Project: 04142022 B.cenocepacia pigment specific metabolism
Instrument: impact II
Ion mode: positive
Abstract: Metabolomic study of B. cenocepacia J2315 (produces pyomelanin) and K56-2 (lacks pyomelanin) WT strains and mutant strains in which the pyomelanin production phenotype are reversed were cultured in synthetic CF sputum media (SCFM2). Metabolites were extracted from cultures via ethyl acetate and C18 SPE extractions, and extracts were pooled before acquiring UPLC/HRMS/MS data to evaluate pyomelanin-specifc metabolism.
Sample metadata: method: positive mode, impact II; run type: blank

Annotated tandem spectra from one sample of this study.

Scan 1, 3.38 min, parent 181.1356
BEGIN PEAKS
181.1334: 10000 <precursor>
149.1076: 8896 <C9H13N2+ (loss of CH4O)>
164.1308: 4285
163.1234: 1050 <C10H15N2+ (loss of H2O)>
123.0913: 919 <C7H11N2+ (loss of C3H6O)>
150.1099: 917
134.0840: 784
148.0994: 707
95.0599: 628 <C5H7N2+ (loss of C5H10O)>
165.1354: 588
166.1461: 579
133.0757: 549 <C8H9N2+ (loss of C2H8O)>
END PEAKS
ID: Ion C10H17N2O+, likely [M+H]+ of C10H16N2O; structure open. (p = 0.91)

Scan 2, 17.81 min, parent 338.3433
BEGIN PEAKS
338.3417: 10000 <precursor>
321.3154: 1904 <C22H41O+ (loss of NH3)>
83.0851: 1901 <C6H11+>
97.1009: 1517 <C7H13+>
95.0852: 961 <C7H11+>
81.0693: 861 <C6H9+>
69.0694: 834 <C5H9+>
303.3048: 824 <C22H39+ (loss of H2O + NH3)>
100.0753: 800 <C5H10NO+>
114.0912: 712 <C6H12NO+>
97.0645: 662 <C6H9O+>
93.0696: 634 <C7H9+>
135.1165: 610 <C10H15+>
121.1012: 609 <C9H13+>
109.1010: 599 <C8H13+>
111.1165: 575 <C8H15+>
111.0802: 565 <C7H11O+>
107.0852: 557 <C8H11+>
322.3189: 433
86.0597: 411 <C4H8NO+>
125.0960: 363 <C8H13O+>
128.1070: 358 <C7H14NO+>
149.1320: 326 <C11H17+>
79.0538: 324 <C6H7+>
71.0847: 321 <C5H11+>
85.1007: 311 <C6H13+>
142.1226: 264 <C8H16NO+>
123.1167: 259 <C9H15+>
END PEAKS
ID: Ion formula C22H44NO+; adduct and structure open. Class: Fatty Acyls. (p = 1.00)

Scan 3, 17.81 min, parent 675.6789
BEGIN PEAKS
338.3420: 10000 <C22H44NO+>
339.3452: 2466
97.1010: 1005 <C7H13+>
321.3167: 747 <C22H41O+>
114.0908: 605 <C6H12NO+>
83.0851: 579 <C6H11+>
111.1172: 573 <C8H15+>
95.0854: 551 <C7H11+>
303.3061: 525 <C22H39+>
135.1165: 499 <C10H15+>
109.1012: 411 <C8H13+>
END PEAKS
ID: Ion formula C44H87N2O2+; adduct and structure open. Class: Fatty Acyls. (p = 0.99)

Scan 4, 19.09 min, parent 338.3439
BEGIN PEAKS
338.3419: 10000 <precursor>
83.0849: 2812 <C6H11+>
88.0752: 2358
97.1013: 2218 <C7H13+>
321.3156: 2104 <C22H41O+ (loss of NH3)>
100.0752: 1705 <C5H10NO+>
95.0856: 1547 <C7H11+>
69.0691: 1542 <C5H9+>
102.0911: 1410
114.0914: 1186 <C6H12NO+>
97.0643: 987 <C6H9O+>
81.0694: 974 <C6H9+>
93.0694: 929 <C7H9+>
111.1168: 847 <C8H15+>
303.3043: 831 <C22H39+ (loss of H2O + NH3)>
109.1008: 824 <C8H13+>
111.0808: 807 <C7H11O+>
107.0861: 669 <C8H11+>
121.1009: 668 <C9H13+>
116.1064: 665
85.1009: 619 <C6H13+>
71.0846: 615 <C5H11+>
79.0539: 602 <C6H7+>
135.1166: 591 <C10H15+>
149.1339: 516
74.0599: 514
86.0595: 497 <C4H8NO+>
128.1074: 484 <C7H14NO+>
END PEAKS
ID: Tentative: FA 22:1 amide (C22H43NO, [M+H]+). (fatty acid amide)

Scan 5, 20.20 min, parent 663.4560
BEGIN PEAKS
495.2661: 10000 <C30H40O4P+>
439.2036: 7246 <C26H32O4P+>
663.4530: 6865 <precursor>
496.2701: 3210
383.1411: 2229 <C22H24O4P+>
440.2072: 1901
607.3911: 1570 <C38H56O4P+ (loss of C4H8)>
551.3296: 1304 <C34H48O4P+>
608.3943: 617
497.2730: 547
552.3315: 532
384.1447: 495
327.0793: 455
END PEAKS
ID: [M+H]+ of Tris(2,4-di-tert-butylphenyl)phosphate (C42H63O4P); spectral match. CC(C)(C)c1ccc(OP(=O)(Oc2ccc(C(C)(C)C)cc2C(C)(C)C)Oc2ccc(C(C)(C)C)cc2C(C)(C)C)c(C(C)(C)C)c1. Belongs to Organic acids and derivatives / Organic phosphoric acids and derivatives.

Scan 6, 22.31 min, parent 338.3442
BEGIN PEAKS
338.3420: 10000 <precursor>
83.0854: 2225 <C6H11+>
321.3167: 2140 <C22H41O+ (loss of NH3)>
97.1012: 1556 <C7H13+>
69.0702: 1182 <C5H9+>
95.0860: 1038 <C7H11+>
107.0863: 875 <C8H11+>
100.0760: 872 <C5H10NO+>
121.1020: 864 <C9H13+>
135.1172: 800 <C10H15+>
81.0699: 789 <C6H9+>
114.0917: 707 <C6H12NO+>
303.3044: 703 <C22H39+ (loss of H2O + NH3)>
111.0805: 650 <C7H11O+>
128.1071: 638 <C7H14NO+>
71.0857: 630 <C5H11+>
97.0641: 601 <C6H9O+>
109.1017: 580 <C8H13+>
322.3164: 560
85.1008: 551 <C6H13+>
111.1167: 492 <C8H15+>
86.0607: 469 <C4H8NO+>
79.0534: 446 <C6H7+>
END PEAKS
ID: [M+H]+ of C22H43NO. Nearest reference: FA 22:1 amide; the fit is partial. Double-bond position and branching are not determined. Class: fatty acid amide.
